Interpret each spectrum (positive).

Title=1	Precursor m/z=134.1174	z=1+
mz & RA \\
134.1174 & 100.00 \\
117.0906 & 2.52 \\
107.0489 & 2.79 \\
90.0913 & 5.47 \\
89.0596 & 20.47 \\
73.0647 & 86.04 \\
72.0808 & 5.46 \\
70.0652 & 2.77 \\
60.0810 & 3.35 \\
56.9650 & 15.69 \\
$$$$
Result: The ion is C6H16NO2+. Estimated probability 0.95. It comes off at 1.1 min.
Fragment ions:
- 134.1174 = precursor
- 90.0913 = C4H12NO+ loss of C2H4O
- 89.0596 = C4H9O2+ loss of C2H7N
- 73.0647 = C4H9O+ loss of C2H7NO
- 72.0808 = C4H10N+ loss of C2H6O2

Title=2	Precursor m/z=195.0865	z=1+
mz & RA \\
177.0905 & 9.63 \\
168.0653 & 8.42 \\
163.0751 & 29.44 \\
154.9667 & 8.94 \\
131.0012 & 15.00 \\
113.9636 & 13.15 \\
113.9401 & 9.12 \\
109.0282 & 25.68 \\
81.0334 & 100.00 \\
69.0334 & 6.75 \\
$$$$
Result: Ion C7H15O6+, likely [M+H]+ of C7H14O6; structure open. Estimated probability 0.98. It comes off at 1.3 min.
Fragment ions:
- 109.0282 = C6H5O2+ loss of CH10O4
- 81.0334 = C5H5O+ loss of C2H10O5
- 69.0334 = C4H5O+ loss of C3H10O5
Ranked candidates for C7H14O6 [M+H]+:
- Quebrachitol, COC1C(O)C(O)C(O)C(O)C1O 0.21
- not listed 0.79

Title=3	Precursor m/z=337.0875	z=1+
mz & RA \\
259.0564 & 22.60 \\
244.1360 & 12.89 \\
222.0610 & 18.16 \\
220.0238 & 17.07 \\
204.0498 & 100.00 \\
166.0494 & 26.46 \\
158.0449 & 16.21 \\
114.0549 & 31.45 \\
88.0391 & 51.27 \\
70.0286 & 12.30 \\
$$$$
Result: Ion C11H17N2O10+, likely [M+H]+ of C11H16N2O10; structure open. Likely class: Carboxylic acids and derivatives. Estimated probability 0.99. It comes off at 1.3 min.
Fragment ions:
- 259.0564 = C9H11N2O7+ loss of C2H6O3
- 222.0610 = C7H12NO7+ loss of C4H5NO3
- 220.0238 = C10H6NO5+ loss of CH11NO5
- 204.0498 = C7H10NO6+ loss of C4H7NO4
- 166.0494 = C8H8NO3+ loss of C3H9NO7
- 158.0449 = C6H8NO4+ loss of C5H9NO6
- 114.0549 = C5H8NO2+
- 88.0391 = C3H6NO2+
- 70.0286 = C3H4NO+
Ranked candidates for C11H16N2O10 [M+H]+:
- NC(CC(=O)O)C(=O)NC(CC(O)(CC(=O)O)C(=O)O)C(=O)O (in silico) 0.13
- O=C(O)CC(NCC(NC(CC(=O)O)C(=O)O)C(=O)O)C(=O)O 0.04
- not listed 0.83

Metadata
Listed for the study as a whole: Aspergillaceae sp., Meruliaceae sp.
Mass spectrometer: Q Exactive Plus
Method: reverse phase LC-MS/MS, Q Exactive Plus
Material: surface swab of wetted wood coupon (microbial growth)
Extract: ethanol swab extract
Project: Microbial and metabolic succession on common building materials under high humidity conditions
